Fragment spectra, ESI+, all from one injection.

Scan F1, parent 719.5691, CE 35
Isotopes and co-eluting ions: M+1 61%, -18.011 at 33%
86.097;72 C5H12N+
89.060;58
125.000;46 C2H6O4P+
184.074;1000 C12H10NO+
337.190;27
338.230;28
376.343;26
719.574;162 C39H80N2O7P+ precursor
Interpretation: C39H80N2O7P+; most likely C39H79N2O7P as [M+H]+. No structure assigned. (p = 0.91). RT 370 s.

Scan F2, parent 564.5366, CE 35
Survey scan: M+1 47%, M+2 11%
83.085;62 C6H11+
87.044;71 C4H7O2+
89.059;173
95.085;51 C7H11+
101.885;37
114.128;93 C7H16N+
128.143;138 C8H18N+
133.085;94
229.009;35
247.242;44
265.228;35
265.252;48 C18H33O+
268.299;124 C18H38N+
282.278;233 C18H36NO+
359.028;60
429.088;45
546.523;670 C36H68NO2+ (H2O lost)
564.534;1000 C36H70NO3+ precursor
Interpretation: The ion is C36H70NO3+. (p = 0.99). RT 371 s.

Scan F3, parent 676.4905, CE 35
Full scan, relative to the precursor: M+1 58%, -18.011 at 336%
81.070;95 C6H9+
83.085;73 C6H11+
89.059;104
95.085;95 C7H11+
104.046;51
105.965;47
286.925;70
535.471;1000 C34H63O4+ (C2H8NO4P lost)
Interpretation: Fragments are those of a phosphatidylethanolamine. Mass fits PE 31:1, C36H70NO8P, as [M+H]+. RT 372 s.

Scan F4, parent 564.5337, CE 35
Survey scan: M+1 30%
81.070;65 C6H9+
83.085;53 C6H11+
85.101;44 C6H13+
89.059;114
97.101;49 C7H13+
109.101;46 C8H13+
114.127;62 C7H16N+
121.101;50 C9H13+
128.143;93 C8H18N+
133.085;74
142.158;51 C9H20N+
177.112;38
247.241;40 C18H31+
265.252;39 C18H33O+
268.299;118 C18H38N+
282.278;258 C18H36NO+
546.523;922 C36H68NO2+ (H2O lost)
564.534;1000 C36H70NO3+ precursor
Interpretation: The ion is C36H70NO3+. (p = 0.99). RT 374 s.

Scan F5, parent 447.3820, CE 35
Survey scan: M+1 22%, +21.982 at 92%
71.085;71 C5H11+
73.936;58
89.059;84
94.938;60
107.085;69 C8H11+
135.080;305 C9H11O+
149.023;105
163.075;280 C10H11O2+
165.090;1000 C10H13O2+
173.016;55
181.085;122 C10H13O3+
205.122;59 C13H17O2+
243.975;57
275.320;61
285.168;63
401.377;73 C28H49O+ (CH2O2 lost)
429.372;594 C29H49O2+ (H2O lost)
447.383;388 C29H51O3+ precursor
Interpretation: C29H51O3+; most likely C29H50O3 as [M+H]+. No structure assigned. Class: Prenol lipids. (p = 0.95). RT 374 s.
Ranked candidates for C29H50O3 [M+H]+: Tocopherylquinone, CC1=C(C)C(=O)C(CCC(C)(O)CCCC(C)CCCC(C)CCCC(C)C)=C(C)C1=O (0.38) | Cc1c(O)c(C)c2c(c1CO)OC(C)(CCCC(C)CCCC(C)CCCC(C)C)CC2 (0.17) | CC1=C(C)C2=C(CCC(C)(CCCC(C)CCCC(C)CCCC(C)C)O2)C(C)(O)C1=O (0.06) | CC1=C(C)C2(O)OC(C)(CCCC(C)CCCC(C)CCCC(C)C)CCC2=C(C)C1=O (0.05) | CCCCCCCCCCCCCCCCC1(C)CCC2=C(C)C(=O)C(C)=C(C)C2(O)O1 (0.05) | something else (0.29)

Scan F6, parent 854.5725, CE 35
93.944;25
95.085;55 C7H11+
113.126;36
118.851;39
134.869;32
135.871;31
139.016;46 C3H8O4P+
142.111;37
152.047;43 C4H11NO3P+
180.996;48
191.105;39
353.409;55
577.517;1000 C37H69O4+
665.556;49 C37H77O9+ (C6H8NO4P lost)
Interpretation: Fragments are those of a phosphatidylinositol. Mass fits PI 34:1, C43H81O13P, as [M+NH4]+. RT 375 s.

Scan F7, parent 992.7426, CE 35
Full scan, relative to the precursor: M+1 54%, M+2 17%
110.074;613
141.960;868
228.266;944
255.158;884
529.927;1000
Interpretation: No confident match or formula. RT 375 s.

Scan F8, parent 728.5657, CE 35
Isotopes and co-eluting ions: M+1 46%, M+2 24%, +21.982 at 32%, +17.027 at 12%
83.085;45 C6H11+
89.059;134
93.070;44 C7H9+
95.085;51 C7H11+
96.080;52 C6H10N+
108.080;56 C7H10N+
133.086;43
133.101;59
259.241;171 C19H31+
264.268;44 C18H34N+
272.258;115 C16H34NO2+
276.268;1000 C19H34N+
294.279;66 C19H36NO+
368.315;123 C22H42NO3+
530.492;452 C35H64NO2+ (C6H14O7 lost)
532.507;64 C35H66NO2+ (C6H12O7 lost)
548.502;294 C35H66NO3+ (C6H12O6 lost)
710.554;230 C41H76NO8+ (H2O lost)
Interpretation: C41H78NO9+; most likely C41H77NO9 as [M+H]+. No structure assigned. Class: Sphingolipids. (p = 0.99). RT 378 s.

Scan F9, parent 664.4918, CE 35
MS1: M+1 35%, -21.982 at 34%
81.069;41 C6H9+
85.101;31
89.059;61
95.085;90 C7H11+
109.101;44 C8H13+
123.116;27
133.085;48
137.132;27
227.200;42 C14H27O2+
233.189;30
268.263;48 C17H34NO+
299.258;29
440.207;45
496.269;39
523.471;1000 C33H63O4+ (C2H8NO4P lost)
552.331;41
608.393;56
647.434;33
Interpretation: [M+H]+ of PE 30:0, C35H70NO8P (rule-based lipid annotation). Sum composition; the individual chains are not resolved. RT 378 s.

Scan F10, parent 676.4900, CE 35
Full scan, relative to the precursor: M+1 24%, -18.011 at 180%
81.070;92 C6H9+
83.085;67 C6H11+
89.059;75
91.043;39
95.085;78 C7H11+
109.101;49 C8H13+
121.101;61 C9H13+
297.206;48 C17H29O4+
298.752;40
299.257;58 C18H35O3+
302.144;44
426.463;37
430.677;43
510.522;39
535.471;1000 C34H63O4+ (C2H8NO4P lost)
571.561;42
585.360;40
Interpretation: Fragments are those of a phosphatidylethanolamine. Mass fits PE 31:1, C36H70NO8P, as [M+H]+. RT 379 s.

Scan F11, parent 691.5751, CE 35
86.096;100 C5H12N+
87.044;88 C4H7O2+
89.059;239
96.094;82
103.864;85
133.085;135
150.077;98
164.093;94
164.920;136
184.073;1000 C5H15NO4P+
366.028;88
423.359;95 C23H52O4P+
424.700;93
Interpretation: sphingomyelin; SM 33:0;O2; C38H79N2O6P; [M+H]+. RT 380 s.

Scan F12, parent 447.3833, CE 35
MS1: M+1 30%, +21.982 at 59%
81.919;33
89.059;42
97.101;48 C7H13+
107.085;75 C8H11+
135.080;399 C9H11O+
163.075;253 C10H11O2+
163.110;35
165.091;1000 C10H13O2+
177.090;67 C11H13O2+
179.106;41 C11H15O2+
217.108;39
302.016;34
305.277;38
306.022;36
403.960;35
429.372;340 C29H49O2+ (H2O lost)
430.358;81
447.383;335 C29H51O3+ precursor
Interpretation: C29H51O3+; most likely C29H50O3 as [M+H]+. No structure assigned. Class: Prenol lipids. (p = 0.85). RT 383 s.
Ranked candidates for C29H50O3 [M+H]+: Tocopherylquinone, CC1=C(C)C(=O)C(CCC(C)(O)CCCC(C)CCCC(C)CCCC(C)C)=C(C)C1=O (0.50) | CC1=C(C)C(=O)C2(CCC(C)CCCC(C)CCCC(C)CCCC(C)C)OC2(C)C1=O (0.06) | CC1=C(C)C2=C(CCC(C)(CCCC(C)CCCC(C)CCCC(C)C)O2)C(C)(O)C1=O (0.06) | Cc1c(O)c(C)c2c(c1CO)OC(C)(CCCC(C)CCCC(C)CCCC(C)C)CC2 (0.05) | CC1=C(C)C(C)(O)C(=O)C2=C1OC(C)(CCCC(C)CCCC(C)CCCC(C)C)CC2 (0.04) | something else (0.29)

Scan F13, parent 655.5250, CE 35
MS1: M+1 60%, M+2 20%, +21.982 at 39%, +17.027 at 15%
81.069;103 C6H9+
83.085;59 C6H11+
95.085;106 C7H11+
97.101;109 C7H13+
106.049;297 C3H8NO3+
116.034;129 C4H6NO3+
135.117;77 C10H15+
145.060;607 C5H9N2O3+
233.225;126 C17H29+
251.236;118 C17H31O+
280.263;413 C18H34NO+
298.274;59 C18H36NO2+
308.258;1000 C19H34NO2+
326.268;267 C19H36NO3+
330.263;110 C18H36NO4+
395.290;400 C22H39N2O4+
413.301;371 C22H41N2O5+
637.514;354 C37H69N2O6+ (H2O lost)
Interpretation: The ion is C37H71N2O7+. Class: Carboxylic acids and derivatives. (p = 1.00). RT 385 s.

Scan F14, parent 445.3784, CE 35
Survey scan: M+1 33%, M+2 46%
89.059;23
94.016;22
109.048;24
110.857;27
126.853;23
136.075;67 C8H10NO+
192.016;23
202.123;36 C13H16NO+
281.920;24
400.357;315 C27H46NO+ (CH3NO lost)
410.343;57
428.352;409 C28H46NO2+ (NH3 lost)
445.378;1000 C28H49N2O2+ precursor
Interpretation: Formula C28H48N2O2 ([M+H]+), rings plus double bonds: 6. No structure assigned. RT 385 s.

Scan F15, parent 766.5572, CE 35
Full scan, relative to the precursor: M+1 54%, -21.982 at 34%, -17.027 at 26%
85.101;15
95.085;44 C7H11+
97.101;12
109.101;25
121.101;13
123.116;11
135.116;19
149.132;13
184.073;29
239.236;12
265.252;24
313.273;32
339.288;23
465.839;10
563.965;11
577.518;1000 C37H69O4+ (C3H12NO6P lost)
674.656;11
Interpretation: Lipid: PG 34:1 (C40H77O10P, [M+NH4]+). RT 386 s.

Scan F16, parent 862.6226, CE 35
110.117;54
116.080;61
122.114;60
125.042;58
126.095;58
133.085;108
162.991;66
177.111;119
208.205;491 C14H26N+
232.791;81
264.268;1000 C18H34N+
282.279;103 C18H36NO+
502.497;120 C34H64NO+
520.508;668 C34H66NO2+
543.491;148
667.487;94
726.557;238
844.615;178 C46H86NO12+ (H2O lost)
Interpretation: C46H88NO13+; most likely C46H87NO13 as [M+H]+. No structure assigned. Class: Sphingolipids. (p = 0.95). RT 387 s.

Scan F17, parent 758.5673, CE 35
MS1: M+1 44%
86.096;57 C5H12N+
124.999;54 C2H6O4P+
184.073;1000 C5H15NO4P+
283.263;18
383.241;12
758.570;201 C42H81NO8P+ precursor
Interpretation: Fragments are those of a phosphatidylcholine. Mass fits PC 34:2, C42H80NO8P, as [M+H]+. RT 388 s.

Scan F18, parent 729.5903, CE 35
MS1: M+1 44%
86.097;59 C5H12N+
89.060;15
125.000;73 C2H6O4P+
133.086;12
184.074;1000 C12H10NO+
712.567;13
729.597;33 C41H82N2O6P+ precursor
Interpretation: Level 3: SM 36:2;O2 | C41H81N2O6P | [M+H]+. Sum composition; the individual chains are not resolved. RT 391 s.

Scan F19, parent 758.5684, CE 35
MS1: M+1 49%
86.096;54 C5H12N+
124.999;50 C2H6O4P+
184.073;1000 C5H15NO4P+
758.567;218 C42H81NO8P+ precursor
Interpretation: [M+H]+ of PC 34:2, C42H80NO8P. (p = 0.99). RT 391 s.

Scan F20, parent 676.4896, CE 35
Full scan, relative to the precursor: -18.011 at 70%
81.069;29
83.085;51 C6H11+
89.059;28
95.085;44 C7H11+
97.101;44 C7H13+
109.101;36
135.116;55 C10H15+
141.017;26
149.036;22
149.132;31
172.210;21
211.179;26
237.931;20
239.234;21
256.220;25
266.246;32
386.197;19
535.471;1000 C34H63O4+ (C2H8NO4P lost)
Interpretation: PE 31:1, C36H70NO8P, [M+H]+; phosphatidylethanolamine by its class-specific fragments. Only the total of carbons and double bonds is known. RT 392 s.

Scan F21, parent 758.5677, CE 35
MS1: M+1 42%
86.096;55 C5H12N+
124.999;66 C2H6O4P+
184.073;1000 C5H15NO4P+
758.567;219 C42H81NO8P+ precursor
Interpretation: [M+H]+ of PC 34:2, C42H80NO8P. (p = 0.99). RT 395 s.

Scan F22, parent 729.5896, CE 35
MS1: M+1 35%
86.097;94 C5H12N+
87.044;11
89.060;37
125.000;57 C2H6O4P+
133.087;27
184.074;1000 C12H10NO+
712.564;15
729.592;57 C41H82N2O6P+ precursor
Interpretation: Level 3: SM 36:2;O2 | C41H81N2O6P | [M+H]+. RT 397 s.

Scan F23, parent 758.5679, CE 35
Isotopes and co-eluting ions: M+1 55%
86.096;63 C5H12N+
125.000;63 C2H6O4P+
184.073;1000 C5H15NO4P+
283.263;12
383.242;11
758.569;193 C42H81NO8P+ precursor
Interpretation: Lipid: PC 34:2 (C42H80NO8P, [M+H]+). RT 398 s.

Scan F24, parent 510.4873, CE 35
71.085;115 C5H11+
73.028;122 C3H5O2+
87.044;135 C4H7O2+
89.059;532
103.039;183 C4H7O3+
133.086;503
177.112;162
227.199;71 C14H27O2+
236.237;305 C16H30N+
241.215;151 C15H29O2+
250.252;191 C17H32N+
264.268;1000 C18H34N+
282.279;99 C18H36NO+
283.174;523
297.153;119
465.379;310
492.477;403 C32H62NO2+ (H2O lost)
493.374;110
Interpretation: [M+H]+ of Cer 32:1;O2, C32H63NO3 (rule-based lipid annotation). Only the total of carbons and double bonds is known. RT 402 s.

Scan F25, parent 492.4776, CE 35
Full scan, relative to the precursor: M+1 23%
71.085;51 C5H11+
82.065;73 C5H8N+
85.101;55 C6H13+
87.044;35
89.059;211
133.085;124
177.112;62
224.237;43 C15H30N+
236.237;514 C16H30N+
250.252;176 C17H32N+
252.268;85 C17H34N+
254.247;59 C16H32NO+
264.268;1000 C18H34N+
282.279;107 C18H36NO+
288.922;32
429.367;48
474.467;44 C32H60NO+ (H2O lost)
492.478;187 C32H62NO2+ precursor
Interpretation: The ion is C32H62NO2+. Class: Sphingolipids. (p = 1.00). RT 404 s.

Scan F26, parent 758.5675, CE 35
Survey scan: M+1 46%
86.096;61 C5H12N+
109.101;11
124.999;64 C2H6O4P+
184.073;1000 C5H15NO4P+
283.262;18
383.244;26
467.373;42 C28H51O5+
671.525;12
758.571;195 C42H81NO8P+ precursor
Interpretation: PC 34:2, C42H80NO8P, [M+H]+; phosphatidylcholine by its class-specific fragments. RT 404 s.

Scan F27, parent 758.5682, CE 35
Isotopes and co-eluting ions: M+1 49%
86.096;58 C5H12N+
89.059;12
98.984;12
124.999;65 C2H6O4P+
170.183;11
184.073;1000 C5H15NO4P+
189.071;10
221.937;12
225.251;11
283.263;24
367.725;11
383.244;42
467.373;60 C28H51O5+
671.524;22
758.572;174 C42H81NO8P+ precursor
Interpretation: Level 3: PC 34:2 | C42H80NO8P | [M+H]+. RT 407 s.

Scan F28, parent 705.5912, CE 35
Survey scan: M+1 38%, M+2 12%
86.097;75 C5H12N+
87.100;30
104.107;23
105.111;17
115.087;26
125.000;89 C2H6O4P+
184.074;1000 C12H10NO+
185.078;283
186.079;122
215.103;15
268.298;17
322.312;19
340.323;43
502.337;18
548.541;26
566.554;443
628.647;17
632.781;19
Interpretation: [M+H]+ of SM 34:0;O2, C39H81N2O6P. (p = 0.94). RT 408 s.

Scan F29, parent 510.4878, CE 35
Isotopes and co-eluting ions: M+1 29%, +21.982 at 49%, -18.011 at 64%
82.065;53 C5H8N+
89.059;71
95.085;30
133.086;76
208.205;201 C14H26N+
224.237;58 C15H30N+
226.216;25
236.237;649 C16H30N+
250.252;110 C17H32N+
252.268;101 C17H34N+
254.247;93 C16H32NO+
264.268;1000 C18H34N+
282.278;117 C18H36NO+
283.174;68
462.467;35
465.377;37
474.466;85 C32H60NO+ (2 H2O lost)
492.477;377 C32H62NO2+ (H2O lost)
Interpretation: ceramide; Cer 32:1;O2; C32H63NO3; [M+H]+. RT 408 s.

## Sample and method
Sample origin: Homo sapiens
Mass spectrometer: Obitrap ID-X Tribrid
Sample: decomposition stage: Skeletonised; material: tibial bone; method: reversed-phase C18, positive ESI, lipidomics; clinical group: deceased body donor; time: 219 days post-mortem
Data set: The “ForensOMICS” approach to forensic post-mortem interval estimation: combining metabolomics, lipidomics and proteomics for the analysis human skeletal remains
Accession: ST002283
